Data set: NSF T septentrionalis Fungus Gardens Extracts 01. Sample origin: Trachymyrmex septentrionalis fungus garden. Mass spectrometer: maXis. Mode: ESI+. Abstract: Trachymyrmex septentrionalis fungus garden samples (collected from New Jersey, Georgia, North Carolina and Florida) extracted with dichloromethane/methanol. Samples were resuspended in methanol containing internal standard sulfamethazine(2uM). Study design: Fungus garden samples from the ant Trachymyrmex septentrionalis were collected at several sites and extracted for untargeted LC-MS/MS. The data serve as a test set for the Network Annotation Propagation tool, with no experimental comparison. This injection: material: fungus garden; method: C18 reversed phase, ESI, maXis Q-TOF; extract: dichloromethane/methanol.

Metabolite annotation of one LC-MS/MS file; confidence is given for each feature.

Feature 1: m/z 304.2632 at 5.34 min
(166.124 26)|(221.177 146) [C14H23NO+•]|(222.185 999) [C14H24NO+ loss of C6H10]|(223.188 145)|(241.234 29)|(304.263 60) [C20H34NO+ precursor]
Annotation: C20H34NO+; most likely C20H33NO as [M+H]+. No structure assigned.
Possible structures for C20H33NO [M+H]+ (probability): 2,4-ditert-butyl-6-(cyclohexylamino)phenol, CC(C)(C)c1cc(NC2CCCCC2)c(O)c(C(C)(C)C)c1 (22%); CC(C)(C)c1cc(NC2CCCCC2)cc(C(C)(C)C)c1O (in silico) (9%); something else (69%)

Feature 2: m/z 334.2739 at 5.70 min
(173.093 26)|(183.119 20)|(195.103 24)|(196.136 25)|(197.138 24)|(202.111 23)|(204.138 82) [C13H18NO+]|(205.141 66)|(219.163 384)|(220.169 362) [C14H22NO+]|(221.174 59)|(229.196 28)|(244.218 24)|(247.213 23)|(250.177 25)|(251.186 77)|(252.196 999) [C15H26NO2+ loss of C6H10]|(253.195 88) [C19H25+ loss of C2H11NO2]|(253.226 24)|(255.208 45)|(256.174 31)|(271.205 23)|(285.100 28)|(286.142 20)|(301.134 24)|(302.012 23)|(302.252 56)|(334.269 123)
Annotation: Ion formula C21H36NO2+; adduct and structure open.

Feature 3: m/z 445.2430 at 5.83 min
(173.080 539) [C8H13O4+]|(174.082 86)|(199.098 59)|(211.131 73)|(212.138 25)|(217.107 999) [C10H17O5+]|(218.109 115)|(219.102 24)|(221.078 24)|(255.159 425) [C14H23O4+]|(256.165 68)|(273.060 23)|(273.168 78) [C14H25O5+]|(345.152 181)|(346.161 27)|(383.199 34)|(401.219 60)|(445.245 226) [C22H37O9+ precursor]
Annotation: Ion formula C22H37O9+; adduct and structure open. Another ion of the same compound would help confirm this.

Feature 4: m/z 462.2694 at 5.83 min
(173.081 430) [C8H13O4+]|(174.085 39)|(175.079 23)|(199.096 96) [C10H15O4+]|(211.134 87)|(217.107 886) [C10H17O5+]|(218.112 75)|(221.080 22)|(235.123 21)|(255.159 655) [C14H23O4+]|(256.160 86)|(273.065 48)|(273.170 57) [C14H25O5+]|(345.153 422) [C16H25O8+]|(346.160 42)|(383.205 26)|(401.123 21)|(401.219 110) [C20H33O8+ loss of C2H7NO]|(402.217 37)|(427.227 20)|(445.243 999) [C22H37O9+ loss of NH3]|(446.246 236)|(447.250 40)
Annotation: C22H40NO9+; most likely C22H36O9 as [M+NH4]+. No structure assigned. Class: Carboxylic acids and derivatives.

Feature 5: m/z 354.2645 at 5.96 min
(188.013 24)|(207.982 30)|(217.122 32)|(231.214 33)|(240.186 26)|(245.225 27)|(246.009 22)|(255.210 382) [C19H27+ loss of CH9NO4]|(256.210 70)|(261.995 37)|(273.220 999) [C19H29O+ loss of CH7NO3]|(274.222 140)|(289.994 21)
Annotation: C20H36NO4+; most likely C20H32O4 as [M+NH4]+. No structure assigned. Class: Prenol lipids.
